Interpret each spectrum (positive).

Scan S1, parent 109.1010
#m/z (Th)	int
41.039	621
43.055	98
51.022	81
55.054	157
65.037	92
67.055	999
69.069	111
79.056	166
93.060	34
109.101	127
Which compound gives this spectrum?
The ion is C8H13+.
Peak assignments: m/z 41.039 C3H5+ loss of C5H8 | m/z 43.055 C3H7+ loss of C5H6 | m/z 51.022 C4H3+ loss of C4H10 | m/z 55.054 C4H7+ loss of C4H6 | m/z 67.055 C5H7+ loss of C3H6 | m/z 69.069 C5H9+ loss of C3H4 | m/z 109.101 C8H13+ precursor

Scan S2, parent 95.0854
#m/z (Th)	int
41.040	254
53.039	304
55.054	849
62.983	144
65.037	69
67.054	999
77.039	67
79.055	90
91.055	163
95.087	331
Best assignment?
The ion is C7H11+.
Peak assignments: m/z 41.040 C3H5+ loss of C4H6 | m/z 53.039 C4H5+ loss of C3H6 | m/z 55.054 C4H7+ loss of C3H4 | m/z 67.054 C5H7+ loss of C2H4 | m/z 79.055 C6H7+ loss of CH4

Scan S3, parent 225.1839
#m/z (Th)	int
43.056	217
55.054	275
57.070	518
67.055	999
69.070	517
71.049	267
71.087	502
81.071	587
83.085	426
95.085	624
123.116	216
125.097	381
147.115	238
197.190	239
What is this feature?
The ion is C14H25O2+.
Peak assignments: m/z 55.054 C4H7+ loss of C10H18O2 | m/z 57.070 C4H9+ loss of C10H16O2 | m/z 67.055 C5H7+ loss of C9H18O2 | m/z 69.070 C5H9+ loss of C9H16O2 | m/z 71.049 C4H7O+ loss of C10H18O | m/z 71.087 C5H11+ loss of C9H14O2 | m/z 83.085 C6H11+ loss of C8H14O2 | m/z 95.085 C7H11+ loss of C7H14O2 | m/z 123.116 C9H15+ loss of C5H10O2 | m/z 125.097 C8H13O+ loss of C6H12O | m/z 197.190 C13H25O+ loss of CO

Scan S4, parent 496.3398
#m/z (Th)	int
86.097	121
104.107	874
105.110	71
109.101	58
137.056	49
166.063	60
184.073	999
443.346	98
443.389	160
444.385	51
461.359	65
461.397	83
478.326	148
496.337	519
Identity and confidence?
Fragments are those of a lysophosphatidylcholine. Mass fits LPC 16:0, C24H50NO7P, as [M+H]+.
Peak assignments: m/z 86.097 C5H12N+ | m/z 104.107 C5H14NO+ | m/z 109.101 C8H13+ | m/z 166.063 C5H13NO3P+ | m/z 184.073 C5H15NO4P+ | m/z 478.326 C24H49NO6P+ loss of H2O | m/z 496.337 C24H51NO7P+ precursor

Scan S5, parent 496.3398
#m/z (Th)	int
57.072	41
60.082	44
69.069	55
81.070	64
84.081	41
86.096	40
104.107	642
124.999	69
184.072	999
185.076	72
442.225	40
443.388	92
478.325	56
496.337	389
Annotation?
Lipid: LPC 16:0 (C24H50NO7P, [M+H]+). Branching and the place of the chain on the backbone are not determined.
Peak assignments: m/z 60.082 C3H10N+ | m/z 69.069 C5H9+ | m/z 81.070 C6H9+ | m/z 84.081 C5H10N+ | m/z 86.096 C5H12N+ | m/z 104.107 C5H14NO+ | m/z 124.999 C2H6O4P+ | m/z 184.072 C9H12O4+• | m/z 496.337 C24H51NO7P+ precursor

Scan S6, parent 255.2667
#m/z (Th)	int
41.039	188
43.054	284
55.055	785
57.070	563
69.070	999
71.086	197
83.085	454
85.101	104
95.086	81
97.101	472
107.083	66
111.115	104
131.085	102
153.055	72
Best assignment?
The ion is C17H35O+.
Peak assignments: m/z 41.039 C3H5+ | m/z 43.054 C3H7+ | m/z 55.055 C4H7+ | m/z 57.070 C4H9+ loss of C13H26O | m/z 69.070 C5H9+ loss of C12H26O | m/z 71.086 C5H11+ loss of C12H24O | m/z 83.085 C6H11+ loss of C11H24O | m/z 85.101 C6H13+ loss of C11H22O | m/z 95.086 C7H11+ loss of C10H24O | m/z 97.101 C7H13+ loss of C10H22O

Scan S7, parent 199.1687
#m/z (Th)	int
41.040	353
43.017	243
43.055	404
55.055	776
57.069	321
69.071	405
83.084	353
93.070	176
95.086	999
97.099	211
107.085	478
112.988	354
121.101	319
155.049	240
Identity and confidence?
C12H23O2+; most likely C12H22O2 as [M+H]+. No structure assigned.
Peak assignments: m/z 43.017 C2H3O+ loss of C10H20O | m/z 43.055 C3H7+ loss of C9H16O2 | m/z 55.055 C4H7+ loss of C8H16O2 | m/z 57.069 C4H9+ loss of C8H14O2 | m/z 83.084 C6H11+ loss of C6H12O2 | m/z 93.070 C7H9+ loss of C5H14O2 | m/z 95.086 C7H11+ loss of C5H12O2 | m/z 107.085 C8H11+ loss of C4H12O2 | m/z 121.101 C9H13+ loss of C3H10O2

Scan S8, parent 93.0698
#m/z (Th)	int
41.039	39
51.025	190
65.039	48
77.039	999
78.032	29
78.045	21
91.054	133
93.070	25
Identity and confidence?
The ion is C7H9+.
Peak assignments: m/z 65.039 C5H5+ loss of C2H4 | m/z 77.039 C6H5+ loss of CH4 | m/z 93.070 C7H9+ precursor

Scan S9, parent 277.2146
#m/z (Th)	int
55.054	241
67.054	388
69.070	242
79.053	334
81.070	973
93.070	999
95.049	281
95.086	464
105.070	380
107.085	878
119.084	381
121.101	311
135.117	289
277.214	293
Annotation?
The ion is C18H29O2+.
Peak assignments: m/z 55.054 C4H7+ | m/z 67.054 C5H7+ | m/z 69.070 C5H9+ | m/z 79.053 C6H7+ loss of C12H22O2 | m/z 81.070 C6H9+ loss of C12H20O2 | m/z 93.070 C7H9+ loss of C11H20O2 | m/z 95.049 C6H7O+ loss of C12H22O | m/z 95.086 C7H11+ loss of C11H18O2 | m/z 105.070 C8H9+ loss of C10H20O2 | m/z 107.085 C8H11+ loss of C10H18O2 | m/z 119.084 C9H11+ loss of C9H18O2 | m/z 121.101 C9H13+ loss of C9H16O2 | m/z 135.117 C10H15+ loss of C8H14O2 | m/z 277.214 C18H29O2+ precursor

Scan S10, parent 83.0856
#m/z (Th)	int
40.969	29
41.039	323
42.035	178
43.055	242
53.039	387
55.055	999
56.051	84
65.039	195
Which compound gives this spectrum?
The ion is C6H11+.
Peak assignments: m/z 41.039 C3H5+ loss of C3H6 | m/z 43.055 C3H7+ loss of C3H4 | m/z 53.039 C4H5+ loss of C2H6 | m/z 55.055 C4H7+ loss of C2H4

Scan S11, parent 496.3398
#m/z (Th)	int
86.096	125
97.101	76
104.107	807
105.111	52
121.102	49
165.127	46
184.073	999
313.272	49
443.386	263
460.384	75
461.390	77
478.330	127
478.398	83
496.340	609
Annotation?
Lipid: LPC 16:0 (C24H50NO7P, [M+H]+).
Peak assignments: m/z 86.096 C5H12N+ | m/z 97.101 C7H13+ | m/z 104.107 C5H14NO+ | m/z 121.102 C9H13+ | m/z 165.127 C11H17O+ | m/z 184.073 C5H15NO4P+ | m/z 313.272 C19H37O3+ loss of C5H14NO4P | m/z 478.330 C24H49NO6P+ loss of H2O | m/z 496.340 C24H51NO7P+ precursor

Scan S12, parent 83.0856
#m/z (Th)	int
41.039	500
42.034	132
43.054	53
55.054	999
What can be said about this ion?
The ion is C6H11+.
Peak assignments: m/z 41.039 C3H5+ loss of C3H6 | m/z 43.054 C3H7+ loss of C3H4 | m/z 55.054 C4H7+ loss of C2H4

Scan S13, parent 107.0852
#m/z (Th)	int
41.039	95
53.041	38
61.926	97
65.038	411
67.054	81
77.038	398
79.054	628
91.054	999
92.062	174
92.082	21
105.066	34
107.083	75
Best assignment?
The ion is C8H11+.
Peak assignments: m/z 41.039 C3H5+ loss of C5H6 | m/z 65.038 C5H5+ loss of C3H6 | m/z 67.054 C5H7+ loss of C3H4 | m/z 77.038 C6H5+ loss of C2H6 | m/z 79.054 C6H7+ loss of C2H4 | m/z 91.054 C7H7+ loss of CH4 | m/z 92.062 C7H8+•

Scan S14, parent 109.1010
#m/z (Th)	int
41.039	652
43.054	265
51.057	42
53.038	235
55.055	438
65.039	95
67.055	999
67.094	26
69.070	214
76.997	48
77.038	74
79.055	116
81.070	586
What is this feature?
The ion is C8H13+.
Peak assignments: m/z 41.039 C3H5+ loss of C5H8 | m/z 43.054 C3H7+ loss of C5H6 | m/z 53.038 C4H5+ loss of C4H8 | m/z 55.055 C4H7+ loss of C4H6 | m/z 65.039 C5H5+ loss of C3H8 | m/z 67.055 C5H7+ loss of C3H6 | m/z 69.070 C5H9+ loss of C3H4 | m/z 79.055 C6H7+ loss of C2H6 | m/z 81.070 C6H9+ loss of C2H4

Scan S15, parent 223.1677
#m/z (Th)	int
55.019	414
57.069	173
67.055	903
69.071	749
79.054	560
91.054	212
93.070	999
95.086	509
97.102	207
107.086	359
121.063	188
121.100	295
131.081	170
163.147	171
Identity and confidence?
The ion is C14H23O2+.
Peak assignments: m/z 55.019 C3H3O+ loss of C11H20O | m/z 57.069 C4H9+ loss of C10H14O2 | m/z 67.055 C5H7+ loss of C9H16O2 | m/z 79.054 C6H7+ loss of C8H16O2 | m/z 91.054 C7H7+ loss of C7H16O2 | m/z 93.070 C7H9+ loss of C7H14O2 | m/z 95.086 C7H11+ loss of C7H12O2 | m/z 97.102 C7H13+ loss of C7H10O2 | m/z 107.086 C8H11+ loss of C6H12O2 | m/z 121.100 C9H13+ loss of C5H10O2 | m/z 163.147 C12H19+ loss of C2H4O2

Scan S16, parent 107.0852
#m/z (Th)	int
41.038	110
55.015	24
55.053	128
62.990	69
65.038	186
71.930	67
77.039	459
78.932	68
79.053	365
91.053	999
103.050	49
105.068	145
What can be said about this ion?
The ion is C8H11+.
Peak assignments: m/z 41.038 C3H5+ loss of C5H6 | m/z 55.053 C4H7+ loss of C4H4 | m/z 65.038 C5H5+ loss of C3H6 | m/z 77.039 C6H5+ loss of C2H6 | m/z 79.053 C6H7+ loss of C2H4 | m/z 91.053 C7H7+ loss of CH4

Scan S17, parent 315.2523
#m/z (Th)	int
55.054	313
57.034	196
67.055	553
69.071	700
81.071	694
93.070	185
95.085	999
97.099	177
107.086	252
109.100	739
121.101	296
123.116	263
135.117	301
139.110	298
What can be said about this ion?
C18H35O4+; most likely C18H34O4 as [M+H]+. No structure assigned. Class: Fatty Acyls.
Peak assignments: m/z 55.054 C4H7+ | m/z 57.034 C3H5O+ | m/z 67.055 C5H7+ | m/z 69.071 C5H9+ | m/z 81.071 C6H9+ | m/z 93.070 C7H9+ | m/z 95.085 C7H11+ | m/z 107.086 C8H11+ | m/z 109.100 C8H13+ | m/z 121.101 C9H13+ loss of C9H22O4 | m/z 123.116 C9H15+ loss of C9H20O4 | m/z 135.117 C10H15+ loss of C8H20O4

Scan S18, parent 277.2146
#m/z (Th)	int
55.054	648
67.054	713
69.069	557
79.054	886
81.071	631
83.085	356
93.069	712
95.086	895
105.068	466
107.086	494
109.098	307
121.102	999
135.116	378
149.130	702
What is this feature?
The ion is C18H29O2+.
Peak assignments: m/z 55.054 C4H7+ | m/z 67.054 C5H7+ | m/z 69.069 C5H9+ | m/z 79.054 C6H7+ loss of C12H22O2 | m/z 81.071 C6H9+ loss of C12H20O2 | m/z 83.085 C6H11+ loss of C12H18O2 | m/z 93.069 C7H9+ loss of C11H20O2 | m/z 95.086 C7H11+ loss of C11H18O2 | m/z 107.086 C8H11+ loss of C10H18O2 | m/z 121.102 C9H13+ loss of C9H16O2 | m/z 135.116 C10H15+ loss of C8H14O2

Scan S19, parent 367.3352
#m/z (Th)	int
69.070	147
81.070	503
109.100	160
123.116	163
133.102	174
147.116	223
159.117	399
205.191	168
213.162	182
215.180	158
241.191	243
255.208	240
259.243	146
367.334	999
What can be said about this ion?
The ion is C27H43+. Class: Steroids and steroid derivatives.
Chance of each structure for C27H46O2 [M+H-2H2O]+: 0.08 CC(C)CCCC(C)C1CCC2(O)C3CC=C4CC(O)CCC4(C)C3CCC12C | 0.04 CC(C)CCCC(C)C1(O)CCC2C3CC=C4CC(O)CCC4(C)C3CCC21C | 0.88 none of these
Peak assignments: m/z 69.070 C5H9+ | m/z 81.070 C6H9+ | m/z 109.100 C8H13+ | m/z 123.116 C9H15+ | m/z 133.102 C10H13+ | m/z 147.116 C11H15+ | m/z 159.117 C12H15+ | m/z 213.162 C16H21+ loss of C11H22 | m/z 215.180 C16H23+ loss of C11H20 | m/z 259.243 C19H31+ loss of C8H12 | m/z 367.334 C27H43+ precursor

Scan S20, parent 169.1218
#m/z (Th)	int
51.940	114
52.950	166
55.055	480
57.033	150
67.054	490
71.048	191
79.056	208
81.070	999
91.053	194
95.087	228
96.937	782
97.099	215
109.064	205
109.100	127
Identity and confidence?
The ion is C10H17O2+.
Peak assignments: m/z 55.055 C4H7+ loss of C6H10O2 | m/z 57.033 C3H5O+ loss of C7H12O | m/z 67.054 C5H7+ loss of C5H10O2 | m/z 81.070 C6H9+ loss of C4H8O2 | m/z 109.064 C7H9O+ loss of C3H8O

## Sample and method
Species: Homo sapiens
MS platform: 6545 Q-TOF LC/MS
Study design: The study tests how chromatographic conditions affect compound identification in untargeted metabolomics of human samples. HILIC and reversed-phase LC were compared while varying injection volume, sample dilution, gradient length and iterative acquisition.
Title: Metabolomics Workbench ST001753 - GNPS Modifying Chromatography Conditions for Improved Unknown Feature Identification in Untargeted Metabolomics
Tags: GNPS
